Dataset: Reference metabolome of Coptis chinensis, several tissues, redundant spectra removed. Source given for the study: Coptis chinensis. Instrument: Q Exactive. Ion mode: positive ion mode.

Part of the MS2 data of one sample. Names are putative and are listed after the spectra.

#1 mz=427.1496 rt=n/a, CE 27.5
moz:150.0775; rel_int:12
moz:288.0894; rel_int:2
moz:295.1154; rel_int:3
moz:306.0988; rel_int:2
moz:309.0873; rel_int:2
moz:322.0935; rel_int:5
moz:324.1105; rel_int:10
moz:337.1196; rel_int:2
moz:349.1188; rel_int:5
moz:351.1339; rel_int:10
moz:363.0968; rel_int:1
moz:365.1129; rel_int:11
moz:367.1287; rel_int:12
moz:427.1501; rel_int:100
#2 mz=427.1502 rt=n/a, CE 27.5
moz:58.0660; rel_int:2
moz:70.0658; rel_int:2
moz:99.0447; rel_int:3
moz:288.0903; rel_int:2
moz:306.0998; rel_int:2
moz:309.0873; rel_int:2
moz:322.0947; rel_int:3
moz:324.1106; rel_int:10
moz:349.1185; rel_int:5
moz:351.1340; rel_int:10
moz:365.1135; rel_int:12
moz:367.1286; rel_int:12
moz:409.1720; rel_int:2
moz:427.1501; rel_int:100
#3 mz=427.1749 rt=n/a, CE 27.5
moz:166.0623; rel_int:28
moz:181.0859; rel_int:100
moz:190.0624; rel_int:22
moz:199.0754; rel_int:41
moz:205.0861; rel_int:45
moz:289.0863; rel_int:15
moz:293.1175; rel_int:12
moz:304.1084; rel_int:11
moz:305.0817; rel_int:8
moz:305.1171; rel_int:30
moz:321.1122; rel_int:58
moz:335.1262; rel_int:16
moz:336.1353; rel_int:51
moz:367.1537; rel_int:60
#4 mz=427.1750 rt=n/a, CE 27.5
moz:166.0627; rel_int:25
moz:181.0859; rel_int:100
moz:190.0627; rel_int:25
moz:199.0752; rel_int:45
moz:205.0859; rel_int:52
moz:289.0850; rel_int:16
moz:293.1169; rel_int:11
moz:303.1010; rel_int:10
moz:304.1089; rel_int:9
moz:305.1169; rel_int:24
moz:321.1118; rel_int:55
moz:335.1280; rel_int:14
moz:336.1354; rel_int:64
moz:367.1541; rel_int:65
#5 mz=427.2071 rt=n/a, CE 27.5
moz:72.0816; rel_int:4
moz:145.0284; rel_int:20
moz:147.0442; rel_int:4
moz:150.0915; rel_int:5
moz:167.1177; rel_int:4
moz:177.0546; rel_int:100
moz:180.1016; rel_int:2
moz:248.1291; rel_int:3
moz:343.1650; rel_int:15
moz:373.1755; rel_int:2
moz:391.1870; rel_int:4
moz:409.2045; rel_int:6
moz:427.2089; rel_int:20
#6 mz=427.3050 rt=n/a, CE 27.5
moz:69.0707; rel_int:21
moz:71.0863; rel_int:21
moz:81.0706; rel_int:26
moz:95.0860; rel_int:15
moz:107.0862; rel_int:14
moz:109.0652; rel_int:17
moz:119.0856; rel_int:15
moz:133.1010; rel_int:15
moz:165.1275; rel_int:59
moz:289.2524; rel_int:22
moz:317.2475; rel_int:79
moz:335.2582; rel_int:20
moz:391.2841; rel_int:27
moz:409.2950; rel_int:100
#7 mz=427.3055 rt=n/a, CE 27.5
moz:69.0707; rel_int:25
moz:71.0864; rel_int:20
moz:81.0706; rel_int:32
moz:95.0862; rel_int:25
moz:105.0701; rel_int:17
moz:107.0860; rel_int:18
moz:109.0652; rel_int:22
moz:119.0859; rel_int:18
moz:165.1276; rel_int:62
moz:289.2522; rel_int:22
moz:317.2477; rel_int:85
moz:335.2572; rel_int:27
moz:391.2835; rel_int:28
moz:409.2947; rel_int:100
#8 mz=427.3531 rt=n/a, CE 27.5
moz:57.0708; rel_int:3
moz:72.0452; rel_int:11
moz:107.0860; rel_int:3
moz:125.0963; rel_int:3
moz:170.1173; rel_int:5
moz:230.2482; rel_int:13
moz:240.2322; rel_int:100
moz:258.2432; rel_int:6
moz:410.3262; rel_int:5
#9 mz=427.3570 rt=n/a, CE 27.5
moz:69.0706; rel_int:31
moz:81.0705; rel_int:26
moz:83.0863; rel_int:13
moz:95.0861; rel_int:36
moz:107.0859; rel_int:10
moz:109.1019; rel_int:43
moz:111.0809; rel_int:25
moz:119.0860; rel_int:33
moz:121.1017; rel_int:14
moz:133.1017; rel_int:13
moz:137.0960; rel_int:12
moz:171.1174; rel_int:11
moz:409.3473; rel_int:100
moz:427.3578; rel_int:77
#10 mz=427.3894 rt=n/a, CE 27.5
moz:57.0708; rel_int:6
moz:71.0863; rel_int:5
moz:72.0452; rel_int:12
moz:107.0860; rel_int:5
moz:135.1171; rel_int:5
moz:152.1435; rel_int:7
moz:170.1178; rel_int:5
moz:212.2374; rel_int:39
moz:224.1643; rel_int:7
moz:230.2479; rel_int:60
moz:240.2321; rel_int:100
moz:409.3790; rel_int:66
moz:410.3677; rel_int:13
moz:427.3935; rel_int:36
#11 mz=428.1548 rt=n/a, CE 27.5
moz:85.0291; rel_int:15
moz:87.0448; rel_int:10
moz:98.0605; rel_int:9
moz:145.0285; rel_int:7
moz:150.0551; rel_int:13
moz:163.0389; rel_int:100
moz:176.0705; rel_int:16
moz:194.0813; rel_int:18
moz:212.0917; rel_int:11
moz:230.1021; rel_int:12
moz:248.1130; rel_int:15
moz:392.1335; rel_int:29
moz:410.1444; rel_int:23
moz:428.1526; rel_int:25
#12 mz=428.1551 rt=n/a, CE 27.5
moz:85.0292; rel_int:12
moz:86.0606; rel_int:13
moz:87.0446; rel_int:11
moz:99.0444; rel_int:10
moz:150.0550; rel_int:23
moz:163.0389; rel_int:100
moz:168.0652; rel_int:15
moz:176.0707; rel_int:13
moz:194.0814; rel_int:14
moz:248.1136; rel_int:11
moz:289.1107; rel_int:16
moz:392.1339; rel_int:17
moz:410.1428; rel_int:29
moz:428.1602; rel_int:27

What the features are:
1 (427.1496): The ion is C22H23N2O7+.
Peaks: 427.1501 = C22H23N2O7+ precursor; 367.1287 = C20H19N2O5+ (C2H4O2 lost); 365.1129 = C20H17N2O5+ (C2H6O2 lost); 363.0968 = C20H15N2O5+ (C2H8O2 lost); 351.1339 = C20H19N2O4+ (C2H4O3 lost); 349.1188 = C20H17N2O4+ (C2H6O3 lost); 337.1196 = C19H17N2O4+ (C3H6O3 lost); 324.1105 = C18H16N2O4+•; 322.0935 = C15H16NO7+; 309.0873 = C17H13N2O4+; 306.0988 = C18H14N2O3+•; 288.0894 = C18H12N2O2+•
2 (427.1502): The ion is C22H23N2O7+.
Peaks: 427.1501 = C22H23N2O7+ precursor; 367.1286 = C20H19N2O5+ (C2H4O2 lost); 365.1135 = C20H17N2O5+ (C2H6O2 lost); 351.1340 = C20H19N2O4+ (C2H4O3 lost); 349.1185 = C20H17N2O4+ (C2H6O3 lost); 324.1106 = C18H16N2O4+•; 322.0947 = C18H14N2O4+•; 309.0873 = C17H13N2O4+; 306.0998 = C18H14N2O3+•; 288.0903 = C18H12N2O2+•; 99.0447 = C5H7O2+; 70.0658 = C4H8N+; 58.0660 = C3H8N+
3 (427.1749): The ion is C24H27O7+.
Peaks: 367.1537 = C22H23O5+ (C2H4O2 lost); 336.1353 = C21H20O4+•; 321.1122 = C20H17O4+; 305.1171 = C20H17O3+; 304.1084 = C20H16O3+•; 293.1175 = C19H17O3+; 205.0861 = C12H13O3+; 199.0754 = C13H11O2+; 190.0624 = C11H10O3+•; 181.0859 = C10H13O3+; 166.0623 = C9H10O3+•
4 (427.1750): The ion is C24H27O7+.
Peaks: 367.1541 = C22H23O5+ (C2H4O2 lost); 336.1354 = C21H20O4+•; 335.1280 = C21H19O4+ (C3H8O3 lost); 321.1118 = C20H17O4+; 305.1169 = C20H17O3+; 293.1169 = C19H17O3+; 205.0859 = C12H13O3+; 199.0752 = C13H11O2+; 190.0627 = C11H10O3+•; 181.0859 = C10H13O3+; 166.0627 = C9H10O3+•
5 (427.2071): Likely formula C20H30N2O8 ([M+H]+, ion C20H31N2O8+).
Chance of each structure for C20H30N2O8 [M+H]+: COc1cc(C=CC(=O)NCCCCNCC(=O)C(O)C(O)C(O)CO)ccc1O (in silico), p=0.22; not listed, p=0.78
Peaks: 427.2089 = C20H31N2O8+ precursor; 343.1650 = C19H23N2O4+ (CH8O4 lost); 177.0546 = C10H9O3+; 167.1177 = C9H15N2O+; 150.0915 = C9H12NO+; 145.0284 = C9H5O2+; 72.0816 = C4H10N+
6 (427.3050): Likely formula C24H42O6 ([M+H]+, ion C24H43O6+).
Peaks: 409.2950 = C24H41O5+ (H2O lost); 391.2841 = C24H39O4+ (2 H2O lost); 335.2582 = C21H35O3+ (C3H8O3 lost); 317.2475 = C21H33O2+; 289.2524 = C20H33O+; 165.1275 = C11H17O+; 133.1010 = C10H13+; 119.0856 = C9H11+; 109.0652 = C7H9O+; 107.0862 = C8H11+; 95.0860 = C7H11+; 81.0706 = C6H9+; 71.0863 = C5H11+; 69.0707 = C5H9+
7 (427.3055): Likely formula C24H42O6 ([M+H]+, ion C24H43O6+).
Peaks: 409.2947 = C24H41O5+ (H2O lost); 391.2835 = C24H39O4+ (2 H2O lost); 335.2572 = C21H35O3+ (C3H8O3 lost); 317.2477 = C21H33O2+; 289.2522 = C20H33O+; 165.1276 = C11H17O+; 119.0859 = C9H11+; 109.0652 = C7H9O+; 107.0860 = C8H11+; 105.0701 = C8H9+; 95.0862 = C7H11+; 81.0706 = C6H9+; 71.0864 = C5H11+; 69.0707 = C5H9+
8 (427.3531): Ion formula probably C24H47N2O4+.
Peaks: 410.3262 = C24H44NO4+ (NH3 lost); 258.2432 = C15H32NO2+; 240.2322 = C15H30NO+; 230.2482 = C14H32NO+; 170.1173 = C9H16NO2+; 72.0452 = C3H6NO+
9 (427.3570): The ion is C29H47O2+.
Peaks: 427.3578 = C29H47O2+ precursor; 409.3473 = C29H45O+ (H2O lost); 171.1174 = C13H15+; 137.0960 = C9H13O+; 133.1017 = C10H13+; 121.1017 = C9H13+; 119.0860 = C9H11+; 111.0809 = C7H11O+; 109.1019 = C8H13+; 107.0859 = C8H11+; 95.0861 = C7H11+; 83.0863 = C6H11+; 81.0705 = C6H9+; 69.0706 = C5H9+
10 (427.3894): The ion is C25H51N2O3+.
Peaks: 427.3935 = C25H51N2O3+ precursor; 409.3790 = C25H49N2O2+ (H2O lost); 240.2321 = C15H30NO+; 230.2479 = C14H32NO+; 224.1643 = C13H22NO2+; 212.2374 = C14H30N+; 170.1178 = C9H16NO2+; 152.1435 = C10H18N+; 135.1171 = C10H15+; 107.0860 = C8H11+; 72.0452 = C3H6NO+; 71.0863 = C5H11+; 57.0708 = C4H9+
11 (428.1548): The ion is C19H26NO10+.
Peaks: 428.1526 = C19H26NO10+ precursor; 410.1444 = C19H24NO9+ (H2O lost); 392.1335 = C19H22NO8+ (2 H2O lost); 248.1130 = C10H18NO6+; 230.1021 = C10H16NO5+; 212.0917 = C10H14NO4+; 194.0813 = C10H12NO3+; 176.0705 = C10H10NO2+; 163.0389 = C9H7O3+; 150.0551 = C8H8NO2+; 145.0285 = C9H5O2+; 98.0605 = C5H8NO+; 87.0448 = C4H7O2+; 85.0291 = C4H5O2+
12 (428.1551): Likely formula C19H25NO10 ([M+H]+, ion C19H26NO10+).
Peaks: 428.1602 = C19H26NO10+ precursor; 392.1339 = C19H22NO8+ (2 H2O lost); 248.1136 = C10H18NO6+; 194.0814 = C10H12NO3+; 176.0707 = C10H10NO2+; 168.0652 = C8H10NO3+; 163.0389 = C9H7O3+; 150.0550 = C8H8NO2+; 99.0444 = C5H7O2+; 87.0446 = C4H7O2+; 86.0606 = C4H8NO+; 85.0292 = C4H5O2+
